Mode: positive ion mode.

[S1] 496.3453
496.341 38 precursor
478.333 4
313.269 4
185.079 6 C9H13O4+
184.072 100 C5H15NO4P+
151.076 14 C9H11O2+
147.080 2
135.115 2
105.109 6
104.106 50 C5H14NO+
86.095 4
83.049 40 C5H7O+
Interpretation: Lipid: LPC 16:0 (C24H50NO7P, [M+H]+). Retention 16.5 min.

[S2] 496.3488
479.329 3
478.330 6 C24H49NO6P+ (H2O lost)
313.273 2
258.110 3
185.077 6
184.074 100
151.074 4 C9H11O2+
105.108 4
104.107 66 C5H14NO+
86.096 4 C5H12N+
83.049 19 C5H7O+
Interpretation: Ion formula C24H51NO7P+; adduct and structure open. Class: Glycerophospholipids. Confidence 0.99. Retention 16.7 min.

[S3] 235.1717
179.107 38 C11H15O2+ (C4H8 lost)
167.109 22
165.091 22 C10H13O2+ (C5H10 lost)
153.091 58 C9H13O2+ (C6H10 lost)
147.081 26 C10H11O+ (C5H12O lost)
139.074 24 C8H11O2+ (C7H12 lost)
135.079 17 C9H11O+ (C6H12O lost)
133.100 59 C10H13+ (C5H10O2 lost)
123.044 18 C7H7O2+ (C8H16 lost)
121.101 33 C9H13+ (C6H10O2 lost)
119.085 63 C9H11+ (C6H12O2 lost)
111.078 19
111.043 22 C6H7O2+ (C9H16 lost)
109.102 17 C8H13+ (C7H10O2 lost)
109.067 18
107.086 100 C8H11+ (C7H12O2 lost)
105.069 41 C8H9+ (C7H14O2 lost)
99.044 25 C5H7O2+ (C10H16 lost)
97.066 18 C6H9O+ (C9H14O lost)
95.086 32 C7H11+ (C8H12O2 lost)
93.070 85 C7H9+ (C8H14O2 lost)
91.053 40 C7H7+ (C8H16O2 lost)
83.084 47 C6H11+ (C9H12O2 lost)
83.049 32 C5H7O+ (C10H16O lost)
81.070 31 C6H9+ (C9H14O2 lost)
79.055 34 C6H7+ (C9H16O2 lost)
69.069 32 C5H9+ (C10H14O2 lost)
67.053 23 C5H7+ (C10H16O2 lost)
Interpretation: Ion formula C15H23O2+; adduct and structure open. Confidence 1.00. Retention 16.0 min.

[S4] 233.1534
145.102 10 C11H13+ (C4H8O2 lost)
142.094 8
135.117 8 C10H15+ (C5H6O2 lost)
135.080 43 C9H11O+ (C6H10O lost)
133.103 12
131.086 6 C10H11+ (C5H10O2 lost)
125.097 6 C8H13O+ (C7H8O lost)
123.118 12 C9H15+ (C6H6O2 lost)
123.086 6
121.099 11
119.083 10
117.067 12
109.098 9
109.067 23
107.087 17
107.049 6 C7H7O+ (C8H14O lost)
105.069 13 C8H9+ (C7H12O2 lost)
96.015 12
95.085 15 C7H11+ (C8H10O2 lost)
95.050 56 C6H7O+ (C9H14O lost)
95.013 34 C5H3O2+ (C10H18 lost)
93.067 19
91.055 15 C7H7+ (C8H14O2 lost)
84.050 8
83.049 100 C5H7O+ (C10H14O lost)
81.070 15 C6H9+ (C9H12O2 lost)
79.055 12 C6H7+ (C9H14O2 lost)
67.055 13 C5H7+ (C10H14O2 lost)
Interpretation: Ion formula C15H21O2+; adduct and structure open. Confidence 1.00. Retention 16.3 min.
Structure candidates for C15H20O2 [M+H]+, most likely first: 11% 9-(furan-3-yl)-2,6-dimethylnona-2,6-dien-4-one, CC(C)=CC(=O)CC(C)=CCCc1ccoc1; 89% other

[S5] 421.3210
385.298 10
349.426 5
257.240 6
239.236 17 C16H31O+ (C6H14O6 lost)
165.075 39 C6H13O5+
147.065 54 C6H11O4+
130.058 13
129.054 100 C6H9O3+
123.119 9
113.131 7 C8H17+
111.045 49 C6H7O2+
109.106 10
103.039 7 C4H7O3+
99.044 30 C5H7O2+
97.100 10 C7H13+
96.087 6
95.086 29 C7H11+
87.045 11 C4H7O2+
85.100 20 C6H13+
85.030 22
83.082 9
83.049 46 C5H7O+
81.069 21 C6H9+
81.033 13 C5H5O+
71.085 20 C5H11+
69.034 81 C4H5O+
67.053 6 C5H7+
61.029 7 C2H5O2+
Interpretation: Likely formula C22H44O7 ([M+H]+, ion C22H45O7+). Class: Fatty Acyls. Confidence 0.98. Retention 17.3 min.
Structure candidates for C22H44O7 [M+H]+, most likely first: 19% 2,3,4,5,6-pentahydroxyhexyl hexadecanoate, CCCCCCCCCCCCCCCC(=O)OCC(O)C(O)C(O)C(O)CO; 11% CCCCCCCCCCCCCCCC(=O)OC(C(O)CO)C(O)C(O)CO; 70% other

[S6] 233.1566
177.088 8
149.096 14 C10H13O+ (C5H8O lost)
147.117 8 C11H15+ (C4H6O2 lost)
137.059 14 C8H9O2+ (C7H12 lost)
135.109 8
135.080 15 C9H11O+ (C6H10O lost)
131.084 10 C10H11+ (C5H10O2 lost)
124.121 17
123.118 82 C9H15+ (C6H6O2 lost)
123.037 9
121.100 10 C9H13+ (C6H8O2 lost)
119.082 9
107.087 13
97.063 9
96.055 8
95.083 19
95.048 13 C6H7O+ (C9H14O lost)
95.012 100 C5H3O2+ (C10H18 lost)
93.070 13 C7H9+ (C8H12O2 lost)
91.052 17
84.050 15
83.048 45 C5H7O+ (C10H14O lost)
81.069 50 C6H9+ (C9H12O2 lost)
81.032 30
79.052 10
69.070 26 C5H9+ (C10H12O2 lost)
69.030 9
67.054 15 C5H7+ (C10H14O2 lost)
Interpretation: Ion formula C15H21O2+; adduct and structure open. Confidence 0.99. Retention 16.6 min.
Structure candidates, most likely first: 11% CC1(C)CCCC(C)(O)C1CC(=O)c1ccoc1 as [M+H-H2O]+; 8% 1-(furan-3-yl)-4,8-dimethylnona-3,7-dien-1-one, CC(C)=CCCC(C)=CCC(=O)c1ccoc1 as [M+H]+; 4% C=C1CCCC(C)(C)C1CC(=O)c1ccoc1 as [M+H]+; 4% 1-(furan-3-yl)-5-hydroxy-4,8-dimethylnon-7-en-1-one, CC(C)=CCC(O)C(C)CCC(=O)c1ccoc1 as [M+H-H2O]+; 73% other

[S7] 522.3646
522.357 33 precursor
504.352 4
335.262 2
315.159 4
245.137 3
243.099 2
185.077 9
184.157 2
184.074 100
151.079 5
104.107 35 C5H14NO+
86.096 2
83.049 21 C5H7O+
Interpretation: Ion formula C26H53NO7P+; adduct and structure open. Class: Glycerophospholipids. Confidence 1.00. Retention 17.2 min.

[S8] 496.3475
478.326 8 C24H49NO6P+ (H2O lost)
258.117 3
186.078 2
185.077 5
184.073 100 C5H15NO4P+
151.073 17 C9H11O2+
105.110 4
104.106 65 C5H14NO+
86.097 4 C5H12N+
83.049 28 C5H7O+
Interpretation: Ion formula C24H51NO7P+; adduct and structure open. Class: Glycerophospholipids. Confidence 0.99. Retention 16.6 min.

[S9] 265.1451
220.178 5
205.200 6
149.051 5
147.080 6 C10H11O+ (C5H10O3 lost)
135.121 7
125.058 6 C7H9O2+ (C8H12O2 lost)
121.105 7
120.987 6
107.086 5 C8H11+ (C7H10O4 lost)
107.046 5
105.075 6
98.989 9
95.009 9
93.071 5
84.053 17
83.049 100 C5H7O+ (C10H14O3 lost)
81.070 5 C6H9+ (C9H12O4 lost)
81.034 13 C5H5O+ (C10H16O3 lost)
72.934 6
Interpretation: Ion formula C15H21O4+; adduct and structure open. Confidence 0.91. Retention 16.5 min.

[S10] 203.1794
203.179 4 precursor
161.132 7 C12H17+ (C3H6 lost)
149.133 7 C11H17+ (C4H6 lost)
148.124 3
147.118 19
145.102 3
135.117 6 C10H15+ (C5H8 lost)
133.103 8
123.115 7 C9H15+ (C6H8 lost)
122.105 4
121.101 100 C9H13+ (C6H10 lost)
120.093 4
119.085 17 C9H11+ (C6H12 lost)
110.100 3
109.101 16 C8H13+ (C7H10 lost)
107.086 23 C8H11+ (C7H12 lost)
106.073 3
105.070 26 C8H9+ (C7H14 lost)
95.085 30 C7H11+ (C8H12 lost)
94.071 3
93.070 79 C7H9+ (C8H14 lost)
91.054 17 C7H7+ (C8H16 lost)
83.085 4
81.070 44 C6H9+ (C9H14 lost)
79.054 18 C6H7+ (C9H16 lost)
77.037 6 C6H5+ (C9H18 lost)
69.070 9 C5H9+ (C10H14 lost)
67.054 12 C5H7+ (C10H16 lost)
Interpretation: Ion formula C15H23+; adduct and structure open. Confidence 1.00. Retention 16.9 min.

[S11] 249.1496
152.077 3
151.075 34 C9H11O2+ (C6H10O lost)
147.080 10 C10H11O+ (C5H10O2 lost)
133.065 5 C9H9O+ (C6H12O2 lost)
123.081 3
119.085 3
109.066 5 C7H9O+ (C8H12O2 lost)
105.070 4 C8H9+ (C7H12O3 lost)
95.013 35 C5H3O2+ (C10H18O lost)
93.070 2
84.052 6
83.049 100 C5H7O+ (C10H14O2 lost)
81.071 3
81.033 4 C5H5O+ (C10H16O2 lost)
79.054 2
Interpretation: Likely formula C15H20O3 ([M+H]+, ion C15H21O3+). Confidence 0.93. Retention 16.1 min.
Structure candidates for C15H20O3 [M+H]+, most likely first: 24% Dehydrongaione, CC(C)=CC(=O)CC1(C)CCC(c2ccoc2)O1; 8% 1-(furan-3-yl)-4,8-dimethylnon-7-ene-1,6-dione, CC(C)=CC(=O)CC(C)CCC(=O)c1ccoc1; 7% CC(C)=CC(=O)C1C(C)CCC1(O)c1ccoc1; 61% other

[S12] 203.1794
203.179 18 precursor
161.131 32 C12H17+ (C3H6 lost)
159.114 6
148.119 7
147.117 61 C11H15+ (C4H8 lost)
145.099 7
135.115 11 C10H15+ (C5H8 lost)
133.101 44 C10H13+ (C5H10 lost)
131.085 7 C10H11+ (C5H12 lost)
123.115 10 C9H15+ (C6H8 lost)
121.101 45 C9H13+ (C6H10 lost)
120.091 10
119.085 62 C9H11+ (C6H12 lost)
110.104 6
109.102 35 C8H13+ (C7H10 lost)
107.086 38 C8H11+ (C7H12 lost)
106.072 14
105.070 100 C8H9+ (C7H14 lost)
96.089 7
95.085 70 C7H11+ (C8H12 lost)
93.070 64 C7H9+ (C8H14 lost)
91.085 6
91.054 39 C7H7+ (C8H16 lost)
81.070 59 C6H9+ (C9H14 lost)
79.054 27 C6H7+ (C9H16 lost)
77.038 8 C6H5+ (C9H18 lost)
69.070 14 C5H9+ (C10H14 lost)
67.053 27 C5H7+ (C10H16 lost)
Interpretation: Ion formula C15H23+; adduct and structure open. Confidence 1.00. Retention 17.0 min.

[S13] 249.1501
152.080 4
151.074 32 C9H11O2+ (C6H10O lost)
147.080 15 C10H11O+ (C5H10O2 lost)
133.065 7 C9H9O+ (C6H12O2 lost)
123.080 3
121.100 3
119.085 2
109.065 7 C7H9O+ (C8H12O2 lost)
107.046 2
105.069 3
96.015 2
95.013 46 C5H3O2+ (C10H18O lost)
93.069 2
91.054 3
84.052 5
83.049 100 C5H7O+ (C10H14O2 lost)
81.070 3
81.034 4 C5H5O+ (C10H16O2 lost)
Interpretation: Likely formula C15H20O3 ([M+H]+, ion C15H21O3+). Confidence 0.93. Retention 17.4 min.
Structure candidates for C15H20O3 [M+H]+, most likely first: 24% Dehydrongaione, CC(C)=CC(=O)CC1(C)CCC(c2ccoc2)O1; 8% 1-(furan-3-yl)-4,8-dimethylnon-7-ene-1,6-dione, CC(C)=CC(=O)CC(C)CCC(=O)c1ccoc1; 7% CC(C)=CC(=O)C1C(C)CCC1(O)c1ccoc1; 61% other

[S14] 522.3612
522.353 52 precursor
504.349 6
243.102 3
185.079 6
184.074 100
105.111 2
104.107 64 C5H14NO+
86.096 4 C5H12N+
83.049 10 C5H7O+
Interpretation: Level 3: LPC 18:1 | C26H52NO7P | [M+H]+. Retention 17.4 min.

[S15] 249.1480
152.081 3
151.075 33 C9H11O2+ (C6H10O lost)
147.080 11 C10H11O+ (C5H10O2 lost)
133.065 6 C9H9O+ (C6H12O2 lost)
129.070 3
123.081 2
121.101 3
119.085 2
109.065 6 C7H9O+ (C8H12O2 lost)
105.070 5 C8H9+ (C7H12O3 lost)
95.013 34 C5H3O2+ (C10H18O lost)
91.054 2
84.053 6
83.049 100 C5H7O+ (C10H14O2 lost)
81.069 3
81.032 4
79.054 2
Interpretation: Likely formula C15H20O3 ([M+H]+, ion C15H21O3+). Confidence 0.93. Retention 16.3 min.
Structure candidates for C15H20O3 [M+H]+, most likely first: 24% Dehydrongaione, CC(C)=CC(=O)CC1(C)CCC(c2ccoc2)O1; 8% 1-(furan-3-yl)-4,8-dimethylnon-7-ene-1,6-dione, CC(C)=CC(=O)CC(C)CCC(=O)c1ccoc1; 7% CC(C)=CC(=O)C1C(C)CCC1(O)c1ccoc1; 61% other

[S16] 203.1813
203.182 19
161.135 40
149.132 6 C11H17+ (C4H6 lost)
148.119 10
147.117 54 C11H15+ (C4H8 lost)
145.097 8
135.115 11 C10H15+ (C5H8 lost)
133.101 48 C10H13+ (C5H10 lost)
123.118 16
121.100 54 C9H13+ (C6H10 lost)
120.086 8
119.085 82 C9H11+ (C6H12 lost)
117.069 6 C9H9+ (C6H14 lost)
109.102 58 C8H13+ (C7H10 lost)
107.085 59 C8H11+ (C7H12 lost)
106.074 9
105.070 100 C8H9+ (C7H14 lost)
95.086 87 C7H11+ (C8H12 lost)
94.073 6
93.070 71 C7H9+ (C8H14 lost)
91.054 47 C7H7+ (C8H16 lost)
83.084 7 C6H11+ (C9H12 lost)
81.070 58 C6H9+ (C9H14 lost)
79.054 27 C6H7+ (C9H16 lost)
77.038 12 C6H5+ (C9H18 lost)
69.071 20 C5H9+ (C10H14 lost)
68.057 6
67.055 26 C5H7+ (C10H16 lost)
Interpretation: Ion formula C15H23+; adduct and structure open. Confidence 1.00. Retention 17.0 min.

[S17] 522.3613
522.355 33 precursor
504.343 3
335.253 3
245.138 2
185.076 5
184.074 100
151.077 2
104.107 34 C5H14NO+
83.049 10 C5H7O+
Interpretation: Level 3: LPC 18:1 | C26H52NO7P | [M+H]+. Retention 17.2 min.

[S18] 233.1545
173.102 8
151.074 6 C9H11O2+ (C6H10 lost)
149.096 10 C10H13O+ (C5H8O lost)
149.055 7
143.085 6 C11H11+ (C4H10O2 lost)
137.060 9 C8H9O2+ (C7H12 lost)
135.082 8 C9H11O+ (C6H10O lost)
133.065 8 C9H9O+ (C6H12O lost)
124.121 11
123.116 100 C9H15+ (C6H6O2 lost)
123.043 24 C7H7O2+ (C8H14 lost)
121.103 11
121.064 8 C8H9O+ (C7H12O lost)
107.084 9
105.069 9 C8H9+ (C7H12O2 lost)
96.016 17
95.085 20 C7H11+ (C8H10O2 lost)
95.049 22 C6H7O+ (C9H14O lost)
95.014 88 C5H3O2+ (C10H18 lost)
93.072 11
91.053 13 C7H7+ (C8H14O2 lost)
83.048 52 C5H7O+ (C10H14O lost)
82.077 6
81.070 48 C6H9+ (C9H12O2 lost)
81.031 21
69.094 6
69.069 15 C5H9+ (C10H12O2 lost)
67.056 15 C5H7+ (C10H14O2 lost)
Interpretation: Ion formula C15H21O2+; adduct and structure open. Confidence 0.99. Retention 16.6 min.
Structure candidates, most likely first: 11% CC1(C)CCCC(C)(O)C1CC(=O)c1ccoc1 as [M+H-H2O]+; 8% 1-(furan-3-yl)-4,8-dimethylnona-3,7-dien-1-one, CC(C)=CCCC(C)=CCC(=O)c1ccoc1 as [M+H]+; 4% C=C1CCCC(C)(C)C1CC(=O)c1ccoc1 as [M+H]+; 4% 1-(furan-3-yl)-5-hydroxy-4,8-dimethylnon-7-en-1-one, CC(C)=CCC(O)C(C)CCC(=O)c1ccoc1 as [M+H-H2O]+; 73% other

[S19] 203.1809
203.183 9
175.149 4
161.132 13 C12H17+ (C3H6 lost)
149.133 7 C11H17+ (C4H6 lost)
148.121 5
147.116 40 C11H15+ (C4H8 lost)
145.105 4
135.116 8 C10H15+ (C5H8 lost)
133.101 18 C10H13+ (C5H10 lost)
123.118 8 C9H15+ (C6H8 lost)
122.104 9
121.101 100 C9H13+ (C6H10 lost)
120.091 6
119.085 34 C9H11+ (C6H12 lost)
109.100 29 C8H13+ (C7H10 lost)
107.085 44 C8H11+ (C7H12 lost)
106.075 9
105.070 72 C8H9+ (C7H14 lost)
95.086 60 C7H11+ (C8H12 lost)
94.076 4
93.070 83 C7H9+ (C8H14 lost)
91.053 17 C7H7+ (C8H16 lost)
83.085 8 C6H11+ (C9H12 lost)
81.070 66 C6H9+ (C9H14 lost)
79.054 21 C6H7+ (C9H16 lost)
77.037 6 C6H5+ (C9H18 lost)
69.069 8 C5H9+ (C10H14 lost)
67.053 14 C5H7+ (C10H16 lost)
Interpretation: Ion formula C15H23+; adduct and structure open. Confidence 1.00. Retention 16.9 min.

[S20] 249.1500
152.078 3
151.075 33 C9H11O2+ (C6H10O lost)
147.081 11 C10H11O+ (C5H10O2 lost)
133.065 4 C9H9O+ (C6H12O2 lost)
129.070 3
123.081 3
121.101 5 C9H13+ (C6H8O3 lost)
119.085 3
109.065 7 C7H9O+ (C8H12O2 lost)
105.070 3
95.013 35 C5H3O2+ (C10H18O lost)
91.053 3
84.052 6
83.049 100 C5H7O+ (C10H14O2 lost)
81.070 3
81.034 3
Interpretation: Likely formula C15H20O3 ([M+H]+, ion C15H21O3+). Confidence 0.93. Retention 16.2 min.
Structure candidates for C15H20O3 [M+H]+, most likely first: 24% Dehydrongaione, CC(C)=CC(=O)CC1(C)CCC(c2ccoc2)O1; 8% 1-(furan-3-yl)-4,8-dimethylnon-7-ene-1,6-dione, CC(C)=CC(=O)CC(C)CCC(=O)c1ccoc1; 7% CC(C)=CC(=O)C1C(C)CCC1(O)c1ccoc1; 61% other

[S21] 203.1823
203.180 15 precursor
161.132 31 C12H17+ (C3H6 lost)
160.134 5
149.131 10 C11H17+ (C4H6 lost)
148.123 7
147.117 47 C11H15+ (C4H8 lost)
145.097 8
135.114 8
133.102 28 C10H13+ (C5H10 lost)
123.116 11 C9H15+ (C6H8 lost)
122.104 4
121.101 92 C9H13+ (C6H10 lost)
120.092 4
119.085 48 C9H11+ (C6H12 lost)
110.103 5
109.101 34 C8H13+ (C7H10 lost)
108.087 7
107.087 50 C8H11+ (C7H12 lost)
106.075 5
105.070 73 C8H9+ (C7H14 lost)
95.121 6
95.084 69 C7H11+ (C8H12 lost)
93.071 100 C7H9+ (C8H14 lost)
91.055 47 C7H7+ (C8H16 lost)
81.070 79 C6H9+ (C9H14 lost)
79.055 33 C6H7+ (C9H16 lost)
69.070 15 C5H9+ (C10H14 lost)
67.053 26 C5H7+ (C10H16 lost)
Interpretation: Ion formula C15H23+; adduct and structure open. Confidence 1.00. Retention 16.9 min.

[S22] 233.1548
161.123 11
145.097 8
137.061 9
135.080 10 C9H11O+ (C6H10O lost)
133.062 5
131.048 6 C9H7O+ (C6H14O lost)
130.077 5
123.117 100 C9H15+ (C6H6O2 lost)
123.043 18 C7H7O2+ (C8H14 lost)
121.099 7
119.083 6
117.070 4 C9H9+ (C6H12O2 lost)
105.070 12 C8H9+ (C7H12O2 lost)
102.047 6
97.026 6
95.086 9 C7H11+ (C8H10O2 lost)
95.048 15 C6H7O+ (C9H14O lost)
95.013 54 C5H3O2+ (C10H18 lost)
93.070 12 C7H9+ (C8H12O2 lost)
91.056 6 C7H7+ (C8H14O2 lost)
85.027 4 C4H5O2+ (C11H16 lost)
83.049 48 C5H7O+ (C10H14O lost)
82.079 6
81.069 59 C6H9+ (C9H12O2 lost)
81.032 14 C5H5O+ (C10H16O lost)
71.013 4 C3H3O2+ (C12H18 lost)
69.072 5
67.054 18 C5H7+ (C10H14O2 lost)
Interpretation: Ion formula C15H21O2+; adduct and structure open. Confidence 0.99. Retention 16.6 min.
Structure candidates, most likely first: 11% CC1(C)CCCC(C)(O)C1CC(=O)c1ccoc1 as [M+H-H2O]+; 8% 1-(furan-3-yl)-4,8-dimethylnona-3,7-dien-1-one, CC(C)=CCCC(C)=CCC(=O)c1ccoc1 as [M+H]+; 4% C=C1CCCC(C)(C)C1CC(=O)c1ccoc1 as [M+H]+; 4% 1-(furan-3-yl)-5-hydroxy-4,8-dimethylnon-7-en-1-one, CC(C)=CCC(O)C(C)CCC(=O)c1ccoc1 as [M+H-H2O]+; 73% other

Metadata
The study covers: Myoporeae, Eremophila, Bontia daphnoides, Myoporum
Mass spectrometer: micrOTOF-Q II
Sample metadata: material: leaf extract
Study: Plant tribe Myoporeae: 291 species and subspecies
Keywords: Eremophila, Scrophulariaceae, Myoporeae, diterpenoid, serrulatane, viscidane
